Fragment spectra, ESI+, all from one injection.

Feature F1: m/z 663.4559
**Strong [> 30 %]** 439.1978	495.2648 [C30H40O4P+]	551.3295 [C34H48O4P+]	607.3894 [C38H56O4P+ (loss of C4H8)]	663.4527 [C42H64O4P+ (precursor)]
**Medium [10–30 %]** 251.0453	327.0785	383.1414 [C22H24O4P+]	384.1422	496.2694	552.3322	608.3933
**Weak [≤ 10 %]** 87.0444	158.9646	186.1200	203.1348	307.1135	311.2975	321.1757	322.1287	328.0818	337.1008	440.2085	441.2078	498.2629	553.3304	609.3990	661.4473
Interpretation: Neutral formula C42H63O4P ([M+H]+); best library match Tris(2,4-di-tert-butylphenyl)phosphate, SMILES O(c1ccc(C(C)(C)C)cc1C(C)(C)C)P(=O)(Oc1ccc(C(C)(C)C)cc1C(C)(C)C)Oc1ccc(C(C)(C)C)cc1C(C)(C)C. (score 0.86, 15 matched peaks). RT = 617 s

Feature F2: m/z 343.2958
**Strong [> 30 %]** 163.0755 [C10H11O2+]	240.2316 [C15H30NO+]
**Medium [10–30 %]** 105.0330 [C7H5O+]
**Weak [≤ 10 %]** 164.0789	231.0620	240.2007	315.2182	343.2982 [C19H39N2O3+ (precursor)]
Interpretation: Ion formula C19H39N2O3+; adduct and structure open. (p = 0.99). RT = 269 s

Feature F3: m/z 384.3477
**Strong [> 30 %]** 338.3420 [C22H44NO+ (loss of CH2O2)]
**Medium [10–30 %]** 128.1085	303.3034 [C22H39+ (loss of CH7NO3)]	321.3149 [C22H41O+ (loss of CH5NO2)]	339.3476
**Weak [≤ 10 %]** 85.0997	97.1025	100.0578	107.0844	109.1028	111.1171 [C8H15+]	121.1020 [C9H13+]	135.1213	139.1132	139.1490	142.9488	153.1272 [C10H17O+]	164.9244	167.1483	244.8786	265.2525 [C18H33O+]	277.8525	338.2751	382.1093
Interpretation: Ion formula C23H46NO3+; adduct and structure open. (p = 0.99). RT = 458 s

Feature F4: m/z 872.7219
**Strong [> 30 %]** 710.6653 [C44H88NO5+]	711.6642 [C48H87O3+]
**Medium [10–30 %]** 280.2614	692.6588	871.1260
**Weak [≤ 10 %]** 81.0313	99.0780	115.0758	117.0923	125.0937	175.1325 [C9H19O3+]	262.2500	263.2336	281.2626	298.2740 [C18H36NO2+]	331.2343	362.2576	389.2639	429.7955	639.4714	674.6369	675.6433 [C48H83O+]	693.6537 [C48H85O2+]	694.6566	710.5746	712.6688	853.5957	870.6175
Interpretation: C50H98NO10+; most likely C50H97NO10 as [M+H]+. No structure assigned. (p = 0.94). RT = 554 s

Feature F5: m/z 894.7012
**Strong [> 30 %]** 894.6982 [C50H97NNaO10+ (precursor)]
**Medium [10–30 %]** 117.0908 [C6H13O2+]	175.1328 [C9H19O3+]	215.1410 [C13H20NaO+]
**Weak [≤ 10 %]** 115.0773	157.1251	203.1254	229.1425 [C12H21O4+]	233.1740 [C12H25O4+]	234.1848 [C15H24NO+]	244.1659 [C14H23NNaO+]	245.1767 [C16H23NO+•]	255.1532	273.1933	291.2210	299.1541	311.2085 [C17H29NO4+•]	331.2087 [C15H32NaO6+]	367.2632 [C25H35O2+]	371.2435 [C20H35O6+]	380.7488	389.2355	483.3109 [C30H43O5+]	546.3811	677.4229	701.4521	814.5294	892.1235
Interpretation: [M+Na]+ of HexCer 44:1;O4, C50H97NO10. Another ion of the same compound would help confirm this. (p = 0.90). RT = 555 s

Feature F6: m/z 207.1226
**Strong [> 30 %]** 165.1128 [C8H13N4+ (loss of C2H2O)]	207.1244 [C10H15N4O+ (precursor)]
**Medium [10–30 %]** 148.0870 [C8H10N3+ (loss of C2H5NO)]	166.0976 [C8H12N3O+ (loss of C2H3N)]
**Weak [≤ 10 %]** 83.0595 [C4H7N2+]	84.0455	114.9401	124.0594	124.0867 [C6H10N3+ (loss of C4H5NO)]	125.0708 [C6H9N2O+ (loss of C4H6N2)]	149.0721	149.0954	150.0686	163.1149	166.1164	167.1052	190.0963
Interpretation: Ion formula C10H15N4O+; adduct and structure open. (p = 0.92). RT = 574 s

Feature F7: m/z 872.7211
**Strong [> 30 %]** 710.6650 [C44H88NO5+]	711.6662
**Medium [10–30 %]** 262.2548	692.6564 [C44H86NO4+]	693.6578	712.6739 [C48H88O3+•]	871.1138
**Weak [≤ 10 %]** 101.0951	117.0941	157.1272	186.1206	215.1452	245.2286	252.2681	280.2615 [C18H34NO+]	291.1655	298.2750 [C18H36NO2+]	305.8724	402.9431	438.7727	454.4272	458.3189	467.8050	644.6476	674.6396	694.6660	853.5661	872.7156 [C50H98NO10+ (precursor)]
Interpretation: Ion formula C50H98NO10+; adduct and structure open. Likely class: Sphingolipids. (p = 0.96). RT = 554 s

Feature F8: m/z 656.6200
**Strong [> 30 %]** 264.2719	282.2788 [C18H36NO+]	638.6072 [C40H80NO4+ (loss of H2O)]	656.6186 [C40H82NO5+ (precursor)]
**Medium [10–30 %]** 265.2516 [C18H33O+]	283.2827	300.2931	337.1061	338.1096	620.5957 [C40H78NO3+ (loss of 2 H2O)]	639.6094
**Weak [≤ 10 %]** 81.0328 [C5H5O+]	87.0417	100.0843	123.0542	203.1314	233.1717	244.8633	252.2695 [C17H34N+]	254.2846 [C17H36N+]	270.2804	284.2830	285.2708	340.1105	398.3582	587.5515	638.5431	654.4639
Interpretation: C40H82NO5+; most likely C40H81NO5 as [M+H]+. No structure assigned. (p = 0.93). RT = 539 s

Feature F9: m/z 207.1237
**Strong [> 30 %]** 165.1136 [C8H13N4+ (loss of C2H2O)]	207.1245 [C10H15N4O+ (precursor)]
**Medium [10–30 %]** 124.0848	148.0862 [C8H10N3+ (loss of C2H5NO)]	166.0979 [C8H12N3O+ (loss of C2H3N)]
**Weak [≤ 10 %]** 83.0601 [C4H7N2+]	84.0449	125.0705 [C6H9N2O+ (loss of C4H6N2)]	163.1283	165.0763	167.1010
Interpretation: C10H15N4O+; most likely C10H14N4O as [M+H]+. No structure assigned. (p = 0.81). RT = 511 s

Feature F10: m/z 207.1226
**Strong [> 30 %]** 165.1138 [C8H13N4+ (loss of C2H2O)]	207.1237 [C10H15N4O+ (precursor)]
**Medium [10–30 %]** 83.0592	148.0874 [C8H10N3+ (loss of C2H5NO)]	166.0978 [C8H12N3O+ (loss of C2H3N)]
**Weak [≤ 10 %]** 84.0430	124.0864 [C6H10N3+ (loss of C4H5NO)]	125.0684	125.0863	146.0159	149.0662	149.0889	150.0671	165.0854	165.1585	166.0760
Interpretation: C10H15N4O+; most likely C10H14N4O as [M+H]+. No structure assigned. (p = 0.81). RT = 520 s

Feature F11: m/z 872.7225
**Strong [> 30 %]** 692.6559 [C44H86NO4+]	710.6663 [C44H88NO5+]	711.6645 [C48H87O3+]
**Medium [10–30 %]** 262.2523 [C18H32N+]	280.2641 [C18H34NO+]	298.2748 [C18H36NO2+]	693.6628	712.6747 [C48H88O3+•]
**Weak [≤ 10 %]** 87.0451	101.0963	117.0912	123.1154	175.1347	186.1257	250.2548	263.2410	273.1881	302.2057	337.1075	363.9167	432.2877	438.7874	674.6440 [C44H84NO3+]	694.6671	870.1108	870.6046	871.1313	872.7219 [C50H98NO10+ (precursor)]
Interpretation: C50H98NO10+; most likely C50H97NO10 as [M+H]+. No structure assigned. (p = 0.95). RT = 555 s

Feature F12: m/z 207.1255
**Strong [> 30 %]** 165.1133 [C8H13N4+ (loss of C2H2O)]	166.0964 [C8H12N3O+ (loss of C2H3N)]	207.1252 [C10H15N4O+ (precursor)]
**Medium [10–30 %]** 124.0873 [C6H10N3+ (loss of C4H5NO)]	148.0854
**Weak [≤ 10 %]** 82.0680	125.0707	130.0004	165.0600	176.9389
Interpretation: Ion formula C10H15N4O+; adduct and structure open. (p = 1.00). RT = 506 s

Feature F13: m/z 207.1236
**Strong [> 30 %]** 165.1126 [C8H13N4+ (loss of C2H2O)]	207.1231 [C10H15N4O+ (precursor)]
**Medium [10–30 %]** 124.0877	148.0864 [C8H10N3+ (loss of C2H5NO)]	166.0990
**Weak [≤ 10 %]** 83.0601 [C4H7N2+]	84.0452	107.0845	125.0670	125.0941	132.8960	149.0705 [C8H9N2O+ (loss of C2H6N2)]	149.0907	149.9502	150.0303	150.0676	165.0639	167.1014	190.0986
Interpretation: Ion formula C10H15N4O+; adduct and structure open. (p = 0.95). RT = 521 s

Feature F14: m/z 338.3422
**Strong [> 30 %]** 338.3418 [C22H44NO+ (precursor)]
**Medium [10–30 %]** 321.3147 [C22H41O+ (loss of NH3)]
**Weak [≤ 10 %]** 83.0844	95.0873	97.0642 [C6H9O+]	97.1009 [C7H13+]	100.0762 [C5H10NO+]	107.0863 [C8H11+]	111.0812 [C7H11O+]	114.0916 [C6H12NO+]	121.1022	123.1168 [C9H15+]	125.0914	125.1322 [C9H17+]	128.1063 [C7H14NO+]	135.1164 [C10H15+]	137.1325 [C10H17+]	149.1339	170.1554	183.1765	184.1729	212.2001 [C13H26NO+]	226.2153 [C14H28NO+]	254.2522	268.2610	303.3064	304.3147	322.3225
Interpretation: C22H44NO+; most likely C22H43NO as [M+H]+. No structure assigned. (p = 0.96). RT = 500 s

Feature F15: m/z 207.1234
**Strong [> 30 %]** 165.1138 [C8H13N4+ (loss of C2H2O)]	207.1245 [C10H15N4O+ (precursor)]
**Medium [10–30 %]** 124.0869 [C6H10N3+ (loss of C4H5NO)]	148.0867 [C8H10N3+ (loss of C2H5NO)]	166.0970 [C8H12N3O+ (loss of C2H3N)]
**Weak [≤ 10 %]** 83.0617	84.0386	149.0881	165.0792	167.0996	177.1647
Interpretation: C10H15N4O+; most likely C10H14N4O as [M+H]+. No structure assigned. (p = 0.80). RT = 573 s

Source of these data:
Mass spectrometer: maXis
Run type: blank
Title: Danone fermentation study
Tags: fecal, fermentation, fermented foods
